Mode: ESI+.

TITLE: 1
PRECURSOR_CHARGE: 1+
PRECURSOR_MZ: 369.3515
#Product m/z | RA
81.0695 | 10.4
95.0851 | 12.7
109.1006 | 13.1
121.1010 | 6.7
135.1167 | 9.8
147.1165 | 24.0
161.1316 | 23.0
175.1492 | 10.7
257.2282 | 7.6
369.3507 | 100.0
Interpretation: Composition C27H45+; not identified further. Likely class: Steroids and steroid derivatives. (p = 1.00). Elutes at 550 s.
Peak assignments: 369.3507: precursor | 161.1316: C12H17+ | 147.1165: C11H15+ | 135.1167: C10H15+ | 121.1010: C9H13+ | 109.1006: C8H13+ | 95.0851: C7H11+ | 81.0695: C6H9+

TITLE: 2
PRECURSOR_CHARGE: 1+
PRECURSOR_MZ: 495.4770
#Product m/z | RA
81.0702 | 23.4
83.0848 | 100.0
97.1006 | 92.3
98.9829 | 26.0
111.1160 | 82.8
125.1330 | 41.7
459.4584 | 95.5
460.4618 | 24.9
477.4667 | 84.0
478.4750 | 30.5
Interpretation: Composition C32H63O3+; not identified further. (p = 0.99). Elutes at 538 s.
Peak assignments: 477.4667: C32H61O2+ loss of H2O | 125.1330: C9H17+ | 111.1160: C8H15+ | 97.1006: C7H13+ | 83.0848: C6H11+ | 81.0702: C6H9+

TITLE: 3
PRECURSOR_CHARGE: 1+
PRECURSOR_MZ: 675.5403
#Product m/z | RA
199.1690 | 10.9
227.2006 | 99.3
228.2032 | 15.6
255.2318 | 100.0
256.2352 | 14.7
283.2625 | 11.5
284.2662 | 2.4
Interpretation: Composition C38H75O9+; not identified further. Another ion of the same compound would help confirm this. (p = 0.90). Elutes at 495 s.
Peak assignments: 283.2625: C18H35O2+ | 255.2318: C16H31O2+ | 227.2006: C14H27O2+ | 199.1690: C12H23O2+

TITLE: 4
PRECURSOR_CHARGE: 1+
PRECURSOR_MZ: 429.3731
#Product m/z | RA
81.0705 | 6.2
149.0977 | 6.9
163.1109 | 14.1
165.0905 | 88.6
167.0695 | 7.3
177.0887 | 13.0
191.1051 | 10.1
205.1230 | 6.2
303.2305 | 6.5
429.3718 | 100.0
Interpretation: Composition C29H49O2+; not identified further. Likely class: Prenol lipids. (p = 0.98). Elutes at 495 s.
Peak assignments: 303.2305: C20H31O2+ | 165.0905: C10H13O2+ | 163.1109: C11H15O+ | 81.0705: C6H9+
Possible structures for C29H48O2 [M+H]+ (probability): Cc1c(C)c2c(c(C)c1O)CCC(C)(C=CCC(C)CCCC(C)CCCC(C)C)O2 (0.26) | something else (0.74)

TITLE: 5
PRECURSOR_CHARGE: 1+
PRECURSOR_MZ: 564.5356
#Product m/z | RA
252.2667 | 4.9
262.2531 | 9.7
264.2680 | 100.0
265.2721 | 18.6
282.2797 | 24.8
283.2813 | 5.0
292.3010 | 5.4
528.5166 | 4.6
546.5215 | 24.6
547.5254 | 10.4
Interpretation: Lipid: Cer 18:1;O2/18:1 (C36H69NO3, [M+H]+). Double-bond positions are not determined. Elutes at 537 s.
Peak assignments: 546.5215: C36H68NO2+ loss of H2O | 282.2797: C18H36NO+ | 264.2680: C18H34N+ | 262.2531: C18H32N+ | 252.2667: C17H34N+

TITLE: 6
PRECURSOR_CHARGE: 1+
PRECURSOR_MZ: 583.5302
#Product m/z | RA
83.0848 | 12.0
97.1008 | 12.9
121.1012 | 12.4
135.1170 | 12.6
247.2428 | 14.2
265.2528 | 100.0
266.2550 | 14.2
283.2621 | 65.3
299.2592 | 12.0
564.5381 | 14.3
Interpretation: Likely formula C36H70O5 ([M+H]+, ion C36H71O5+). Likely class: Fatty Acyls. (p = 0.94). Elutes at 510 s.
Peak assignments: 283.2621: C18H35O2+ | 265.2528: C18H33O+ | 135.1170: C10H15+ | 121.1012: C9H13+ | 97.1008: C7H13+ | 83.0848: C6H11+
Possible structures for C36H70O5 [M+H]+ (probability): 12-(12-hydroxyoctadecanoyloxy)octadecanoic acid, CCCCCCC(O)CCCCCCCCCCC(=O)OC(CCCCCC)CCCCCCCCCCC(=O)O (0.13) | 12-(7-hydroxyoctadecanoyloxy)octadecanoic acid, CCCCCCCCCCCC(O)CCCCCC(=O)OC(CCCCCC)CCCCCCCCCCC(=O)O (0.06) | something else (0.81)

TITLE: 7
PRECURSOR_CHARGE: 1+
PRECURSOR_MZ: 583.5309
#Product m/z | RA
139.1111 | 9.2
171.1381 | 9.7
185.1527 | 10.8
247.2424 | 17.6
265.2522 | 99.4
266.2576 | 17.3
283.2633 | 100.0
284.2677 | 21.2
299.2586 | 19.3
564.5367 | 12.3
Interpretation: Likely formula C36H70O5 ([M+H]+, ion C36H71O5+). Likely class: Fatty Acyls. (p = 0.96). Elutes at 511 s.
Peak assignments: 299.2586: C18H35O3+ | 283.2633: C18H35O2+ | 265.2522: C18H33O+ | 247.2424: C18H31+ | 185.1527: C11H21O2+ | 171.1381: C10H19O2+ | 139.1111: C9H15O+
Possible structures for C36H70O5 [M+H]+ (probability): 12-(12-hydroxyoctadecanoyloxy)octadecanoic acid, CCCCCCC(O)CCCCCCCCCCC(=O)OC(CCCCCC)CCCCCCCCCCC(=O)O (0.13) | 12-(7-hydroxyoctadecanoyloxy)octadecanoic acid, CCCCCCCCCCCC(O)CCCCCC(=O)OC(CCCCCC)CCCCCCCCCCC(=O)O (0.06) | something else (0.81)

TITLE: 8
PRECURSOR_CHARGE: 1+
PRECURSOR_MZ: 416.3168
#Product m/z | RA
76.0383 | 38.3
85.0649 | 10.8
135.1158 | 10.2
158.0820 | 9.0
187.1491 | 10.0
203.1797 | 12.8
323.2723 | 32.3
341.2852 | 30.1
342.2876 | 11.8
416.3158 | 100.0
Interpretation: Composition C26H42NO3+; not identified further. Likely class: Steroids and steroid derivatives. (p = 0.99). Elutes at 567 s.
Peak assignments: 416.3158: precursor | 323.2723: C24H35+ loss of C2H7NO3 | 203.1797: C15H23+ | 135.1158: C10H15+ | 85.0649: C5H9O+ | 76.0383: C2H6NO2+

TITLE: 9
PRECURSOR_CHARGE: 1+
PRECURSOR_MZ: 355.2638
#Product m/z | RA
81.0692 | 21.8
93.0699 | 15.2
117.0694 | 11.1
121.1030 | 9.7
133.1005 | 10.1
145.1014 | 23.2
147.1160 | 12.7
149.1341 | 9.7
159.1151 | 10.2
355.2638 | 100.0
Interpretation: Composition C24H35O2+; not identified further. (p = 0.98). Elutes at 499 s.
Peak assignments: 355.2638: precursor | 147.1160: C11H15+ | 145.1014: C11H13+ | 133.1005: C10H13+ | 117.0694: C9H9+ | 93.0699: C7H9+ | 81.0692: C6H9+

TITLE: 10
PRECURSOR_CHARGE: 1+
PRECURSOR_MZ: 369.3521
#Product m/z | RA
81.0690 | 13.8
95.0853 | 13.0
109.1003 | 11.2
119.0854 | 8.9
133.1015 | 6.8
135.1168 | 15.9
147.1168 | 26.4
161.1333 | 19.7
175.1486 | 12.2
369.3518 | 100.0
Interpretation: Composition C27H45+; not identified further. Likely class: Steroids and steroid derivatives. (p = 1.00). Elutes at 551 s.
Peak assignments: 369.3518: precursor | 175.1486: C13H19+ | 147.1168: C11H15+ | 135.1168: C10H15+ | 133.1015: C10H13+ | 119.0854: C9H11+ | 109.1003: C8H13+ | 95.0853: C7H11+ | 81.0690: C6H9+
Possible structures (probability): Cholestan-3-One, CC(C)CCCC(C)C1CCC2C3CCC4CC(=O)CCC4(C)C3CCC12C as [M+H-H2O]+ (0.18) | 5-beta-cholestan-3-beta,6-beta-diol, CC(C)CCCC(C)C1CCC2C3CC(O)C4CC(O)CCC4(C)C3CCC12C as [M+H-2H2O]+ (0.07) | 5beta-cholestane-3alpha,7alpha-diol, CC(C)CCCC(C)C1CCC2C3C(O)CC4CC(O)CCC4(C)C3CCC12C as [M+H-2H2O]+ (0.06) | 5alpha-Hydroxycholesterol, CC(C)CCCC(C)C1CCC2C3CCC4(O)CC(O)CCC4(C)C3CCC12C as [M+H-2H2O]+ (0.06) | CC(C)CCCC(C)C1CCC2C3CCC4CC(O)CC(O)C4(C)C3CCC12C as [M+H-2H2O]+ (0.05) | something else (0.58)

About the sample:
Sample origin: Homo sapiens
Mass spectrometer: maXis
This injection: method: maXis QTOF LC-MS; treatment: diet with more than 30 types of plants
Study: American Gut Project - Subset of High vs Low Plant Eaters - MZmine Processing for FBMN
